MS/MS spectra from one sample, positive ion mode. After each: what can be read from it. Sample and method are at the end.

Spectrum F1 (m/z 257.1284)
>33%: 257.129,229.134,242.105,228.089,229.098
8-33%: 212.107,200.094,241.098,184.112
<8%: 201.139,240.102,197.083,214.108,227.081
Ion formula C15H17N2O2+; adduct and structure open. Confidence 1.00. It comes off at 381 s.
Peak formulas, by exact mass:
184.112: C13H14N+ (loss of C2H3NO2)
200.094: C12H12N2O+•
201.139: C13H17N2+ (loss of C2O2)
212.107: C14H14NO+ (loss of CH3NO)
227.081: C13H11N2O2+ (loss of C2H6)
229.098: C13H13N2O2+ (loss of C2H4)
229.134: C14H17N2O+ (loss of CO)
240.102: C15H14NO2+ (loss of NH3)
241.098: C14H13N2O2+ (loss of CH4)
242.105: C14H14N2O2+•
257.129: C15H17N2O2+ (precursor)

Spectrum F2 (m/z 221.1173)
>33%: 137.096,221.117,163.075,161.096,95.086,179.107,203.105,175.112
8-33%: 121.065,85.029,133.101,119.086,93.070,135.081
Ion formula C13H17O3+; adduct and structure open. Confidence 1.00. It comes off at 367 s.
Peak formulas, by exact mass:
85.029: C4H5O2+
93.070: C7H9+
95.086: C7H11+
119.086: C9H11+
121.065: C8H9O+
135.081: C9H11O+ (loss of C4H6O2)
137.096: C9H13O+ (loss of C4H4O2)
161.096: C11H13O+ (loss of C2H4O2)
163.075: C10H11O2+ (loss of C3H6O)
175.112: C12H15O+ (loss of CH2O2)
179.107: C11H15O2+ (loss of C2H2O)
221.117: C13H17O3+ (precursor)

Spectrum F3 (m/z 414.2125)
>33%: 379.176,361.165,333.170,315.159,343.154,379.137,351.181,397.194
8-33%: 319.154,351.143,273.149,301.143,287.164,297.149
Likely formula C20H28O8 ([M+NH4]+, ion C20H32NO8+). Confidence 0.95. It comes off at 372 s.
Peak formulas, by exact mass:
273.149: C17H21O3+
287.164: C18H23O3+
297.149: C19H21O3+
301.143: C18H21O4+
315.159: C19H23O4+ (loss of CH9NO4)
319.154: C18H23O5+ (loss of C2H9NO3)
333.170: C19H25O5+ (loss of CH7NO3)
343.154: C20H23O5+ (loss of H9NO3)
351.181: C19H27O6+ (loss of CH5NO2)
361.165: C20H25O6+ (loss of 2 H2O + NH3)
379.176: C20H27O7+ (loss of H2O + NH3)

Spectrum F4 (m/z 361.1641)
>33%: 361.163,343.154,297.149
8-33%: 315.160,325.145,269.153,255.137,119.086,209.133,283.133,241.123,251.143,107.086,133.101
No confident match or formula. It comes off at 393 s.

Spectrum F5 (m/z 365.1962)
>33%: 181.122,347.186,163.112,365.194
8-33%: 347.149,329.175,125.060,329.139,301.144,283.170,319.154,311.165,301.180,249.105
Likely formula C20H28O6 ([M+H]+, ion C20H29O6+). Confidence 0.77. It comes off at 389 s.
Peak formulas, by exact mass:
125.060: C7H9O2+
163.112: C11H15O+
181.122: C11H17O2+
283.170: C19H23O2+ (loss of CH6O4)
301.144: C18H21O4+ (loss of C2H8O2)
301.180: C19H25O3+ (loss of CH2O2 + H2O)
311.165: C20H23O3+ (loss of 3 H2O)
319.154: C18H23O5+ (loss of C2H6O)
329.175: C20H25O4+ (loss of 2 H2O)
347.186: C20H27O5+ (loss of H2O)
365.194: C20H29O6+ (precursor)

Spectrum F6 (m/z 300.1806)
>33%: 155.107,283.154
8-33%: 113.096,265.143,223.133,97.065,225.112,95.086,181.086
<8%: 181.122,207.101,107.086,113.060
Likely formula C15H22O5 ([M+NH4]+, ion C15H26NO5+). Confidence 0.99. It comes off at 392 s.
Peak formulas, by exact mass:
95.086: C7H11+
97.065: C6H9O+
107.086: C8H11+
113.060: C6H9O2+
113.096: C7H13O+
155.107: C9H15O2+
181.086: C10H13O3+
181.122: C11H17O2+
207.101: C12H15O3+ (loss of C3H11NO2)
223.133: C13H19O3+ (loss of C2H7NO2)
225.112: C12H17O4+ (loss of C3H9NO)

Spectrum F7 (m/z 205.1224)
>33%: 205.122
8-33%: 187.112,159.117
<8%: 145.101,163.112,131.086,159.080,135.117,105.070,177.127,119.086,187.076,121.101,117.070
Ion formula C13H17O2+; adduct and structure open. Confidence 1.00. It comes off at 359 s.
Peak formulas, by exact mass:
105.070: C8H9+
117.070: C9H9+ (loss of C4H8O2)
119.086: C9H11+ (loss of C4H6O2)
131.086: C10H11+ (loss of C3H6O2)
135.117: C10H15+ (loss of C3H2O2)
159.080: C11H11O+ (loss of C2H6O)
159.117: C12H15+ (loss of CH2O2)
163.112: C11H15O+ (loss of C2H2O)
177.127: C12H17O+ (loss of CO)
187.112: C13H15O+ (loss of H2O)
205.122: C13H17O2+ (precursor)

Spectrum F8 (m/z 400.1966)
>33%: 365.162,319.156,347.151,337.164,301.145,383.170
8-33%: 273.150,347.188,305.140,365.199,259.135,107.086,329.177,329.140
Likely formula C19H26O8 ([M+NH4]+, ion C19H30NO8+). Confidence 0.93. It comes off at 382 s.
Peak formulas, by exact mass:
107.086: C8H11+
273.150: C17H21O3+
329.140: C19H21O5+ (loss of H9NO3)
347.151: C19H23O6+ (loss of 2 H2O + NH3)
365.162: C19H25O7+ (loss of H2O + NH3)

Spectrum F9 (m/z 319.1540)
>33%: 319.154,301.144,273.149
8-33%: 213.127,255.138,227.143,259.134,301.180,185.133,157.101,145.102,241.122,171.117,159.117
Ion formula C18H23O5+; adduct and structure open. Confidence 1.00. It comes off at 368 s.
Peak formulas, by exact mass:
157.101: C12H13+
159.117: C12H15+
171.117: C13H15+
185.133: C14H17+
213.127: C15H17O+
227.143: C16H19O+ (loss of C2H4O4)
259.134: C16H19O3+ (loss of C2H4O2)
273.149: C17H21O3+ (loss of CH2O2)
301.144: C18H21O4+ (loss of H2O)
319.154: C18H23O5+ (precursor)

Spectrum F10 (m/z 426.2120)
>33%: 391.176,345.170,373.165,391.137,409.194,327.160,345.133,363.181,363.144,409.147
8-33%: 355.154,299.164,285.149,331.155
Likely formula C21H28O8 ([M+NH4]+, ion C21H32NO8+). Confidence 0.96. It comes off at 358 s.
Peak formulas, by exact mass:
285.149: C18H21O3+
299.164: C19H23O3+
327.160: C20H23O4+ (loss of CH9NO4)
331.155: C19H23O5+ (loss of C2H9NO3)
345.170: C20H25O5+ (loss of CH7NO3)
363.181: C20H27O6+ (loss of CH5NO2)
373.165: C21H25O6+ (loss of 2 H2O + NH3)
391.176: C21H27O7+ (loss of H2O + NH3)

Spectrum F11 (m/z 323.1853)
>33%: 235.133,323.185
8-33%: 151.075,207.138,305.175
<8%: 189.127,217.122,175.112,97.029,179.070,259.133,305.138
Ion formula C18H27O5+; adduct and structure open. Confidence 1.00. It comes off at 375 s.
Peak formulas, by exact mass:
97.029: C5H5O2+
151.075: C9H11O2+
175.112: C12H15O+
179.070: C10H11O3+
189.127: C13H17O+
207.138: C13H19O2+
217.122: C14H17O2+
235.133: C14H19O3+ (loss of C4H8O2)
259.133: C16H19O3+ (loss of C2H8O2)
323.185: C18H27O5+ (precursor)

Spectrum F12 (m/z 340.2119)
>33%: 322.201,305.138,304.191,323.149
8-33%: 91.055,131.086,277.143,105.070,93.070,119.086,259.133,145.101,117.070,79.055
Ion formula C18H30NO5+; adduct and structure open. Confidence 0.99. It comes off at 374 s.
Peak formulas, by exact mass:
79.055: C6H7+
91.055: C7H7+
93.070: C7H9+
105.070: C8H9+
117.070: C9H9+
119.086: C9H11+
131.086: C10H11+
259.133: C16H19O3+ (loss of C2H11NO2)
277.143: C16H21O4+ (loss of C2H9NO)
304.191: C18H26NO3+ (loss of 2 H2O)
322.201: C18H28NO4+ (loss of H2O)

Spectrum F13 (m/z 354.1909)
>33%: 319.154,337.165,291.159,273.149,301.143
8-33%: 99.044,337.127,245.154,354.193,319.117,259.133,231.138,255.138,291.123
Likely formula C18H24O6 ([M+NH4]+, ion C18H28NO6+). Confidence 0.97. It comes off at 376 s.
Peak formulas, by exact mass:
99.044: C5H7O2+
231.138: C15H19O2+
245.154: C16H21O2+
255.138: C17H19O2+ (loss of CH9NO4)
259.133: C16H19O3+ (loss of C2H9NO3)
273.149: C17H21O3+ (loss of CH7NO3)
291.123: C16H19O5+ (loss of C2H9NO)
319.154: C18H23O5+ (loss of H2O + NH3)
337.165: C18H25O6+ (loss of NH3)
354.193: C18H28NO6+ (precursor)

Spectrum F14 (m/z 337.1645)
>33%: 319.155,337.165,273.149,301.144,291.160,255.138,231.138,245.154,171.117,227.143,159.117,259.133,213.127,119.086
Ion formula C18H25O6+; adduct and structure open. Confidence 1.00. It comes off at 359 s.
Peak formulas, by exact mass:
119.086: C9H11+
159.117: C12H15+
171.117: C13H15+
213.127: C15H17O+
245.154: C16H21O2+ (loss of C2H4O4)
255.138: C17H19O2+ (loss of CH6O4)
259.133: C16H19O3+ (loss of C2H6O3)
273.149: C17H21O3+ (loss of CH2O2 + H2O)
291.160: C17H23O4+ (loss of CH2O2)
301.144: C18H21O4+ (loss of 2 H2O)
319.155: C18H23O5+ (loss of H2O)
337.165: C18H25O6+ (precursor)

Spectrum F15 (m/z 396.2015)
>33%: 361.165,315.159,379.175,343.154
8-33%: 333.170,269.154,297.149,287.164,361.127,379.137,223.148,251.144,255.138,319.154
Likely formula C20H26O7 ([M+NH4]+, ion C20H30NO7+). Confidence 0.97. It comes off at 384 s.
Peak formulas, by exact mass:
223.148: C17H19+
251.144: C18H19O+
255.138: C17H19O2+
269.154: C18H21O2+
287.164: C18H23O3+
297.149: C19H21O3+ (loss of CH9NO4)
315.159: C19H23O4+ (loss of CH7NO3)
319.154: C18H23O5+ (loss of C2H7NO2)
333.170: C19H25O5+ (loss of CH5NO2)
343.154: C20H23O5+ (loss of 2 H2O + NH3)
361.165: C20H25O6+ (loss of H2O + NH3)
379.175: C20H27O7+ (loss of NH3)

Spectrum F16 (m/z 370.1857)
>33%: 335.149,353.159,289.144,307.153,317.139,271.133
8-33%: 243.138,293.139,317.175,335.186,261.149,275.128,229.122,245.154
Likely formula C18H24O7 ([M+NH4]+, ion C18H28NO7+). Confidence 0.97. It comes off at 376 s.
Peak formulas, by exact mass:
229.122: C15H17O2+
245.154: C16H21O2+
261.149: C16H21O3+
271.133: C17H19O3+ (loss of CH9NO4)
275.128: C16H19O4+ (loss of C2H9NO3)
289.144: C17H21O4+ (loss of CH7NO3)
293.139: C16H21O5+ (loss of C2H7NO2)
317.139: C18H21O5+ (loss of 2 H2O + NH3)
335.149: C18H23O6+ (loss of H2O + NH3)

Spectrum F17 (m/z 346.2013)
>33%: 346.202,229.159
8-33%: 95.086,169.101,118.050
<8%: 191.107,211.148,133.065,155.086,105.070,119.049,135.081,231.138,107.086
Ion formula C20H28NO4+; adduct and structure open. Confidence 1.00. It comes off at 388 s.
Peak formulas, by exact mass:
95.086: C7H11+
105.070: C8H9+
107.086: C8H11+
118.050: C4H8NO3+
119.049: C8H7O+
133.065: C9H9O+
135.081: C9H11O+
155.086: C12H11+
169.101: C13H13+
191.107: C12H15O2+
211.148: C16H19+
229.159: C16H21O+
231.138: C15H19O2+
346.202: C20H28NO4+ (precursor)

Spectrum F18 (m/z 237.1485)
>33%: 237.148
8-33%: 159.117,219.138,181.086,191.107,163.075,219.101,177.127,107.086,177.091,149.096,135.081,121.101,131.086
Likely formula C14H20O3 ([M+H]+, ion C14H21O3+). Confidence 0.89. It comes off at 372 s.
Peak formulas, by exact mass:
107.086: C8H11+
131.086: C10H11+
135.081: C9H11O+
149.096: C10H13O+ (loss of C4H8O2)
159.117: C12H15+ (loss of C2H6O3)
163.075: C10H11O2+ (loss of C4H10O)
177.091: C11H13O2+ (loss of C3H8O)
177.127: C12H17O+ (loss of C2H4O2)
181.086: C10H13O3+ (loss of C4H8)
191.107: C12H15O2+ (loss of C2H6O)
219.138: C14H19O2+ (loss of H2O)
237.148: C14H21O3+ (precursor)

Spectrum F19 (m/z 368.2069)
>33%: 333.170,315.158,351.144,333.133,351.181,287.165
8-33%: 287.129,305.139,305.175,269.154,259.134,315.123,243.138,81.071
Likely formula C19H26O6 ([M+NH4]+, ion C19H30NO6+). Confidence 0.98. It comes off at 369 s.
Peak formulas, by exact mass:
81.071: C6H9+
243.138: C16H19O2+
259.134: C16H19O3+
269.154: C18H21O2+ (loss of CH9NO4)
287.129: C17H19O4+ (loss of C2H11NO2)
287.165: C18H23O3+ (loss of CH7NO3)
305.139: C17H21O5+ (loss of C2H9NO)
305.175: C18H25O4+ (loss of CH5NO2)
333.170: C19H25O5+ (loss of H2O + NH3)
351.181: C19H27O6+ (loss of NH3)

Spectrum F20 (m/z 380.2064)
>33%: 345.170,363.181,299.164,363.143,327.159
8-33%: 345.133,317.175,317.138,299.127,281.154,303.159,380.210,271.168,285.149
Likely formula C20H26O6 ([M+NH4]+, ion C20H30NO6+). Confidence 0.96. It comes off at 386 s.
Peak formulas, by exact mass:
281.154: C19H21O2+ (loss of CH9NO4)
285.149: C18H21O3+ (loss of C2H9NO3)
317.175: C19H25O4+ (loss of CH5NO2)
345.170: C20H25O5+ (loss of H2O + NH3)
363.181: C20H27O6+ (loss of NH3)
380.210: C20H30NO6+ (precursor)

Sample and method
Source given for the study: environmental samples
Instrument: Q Exactive
Preparation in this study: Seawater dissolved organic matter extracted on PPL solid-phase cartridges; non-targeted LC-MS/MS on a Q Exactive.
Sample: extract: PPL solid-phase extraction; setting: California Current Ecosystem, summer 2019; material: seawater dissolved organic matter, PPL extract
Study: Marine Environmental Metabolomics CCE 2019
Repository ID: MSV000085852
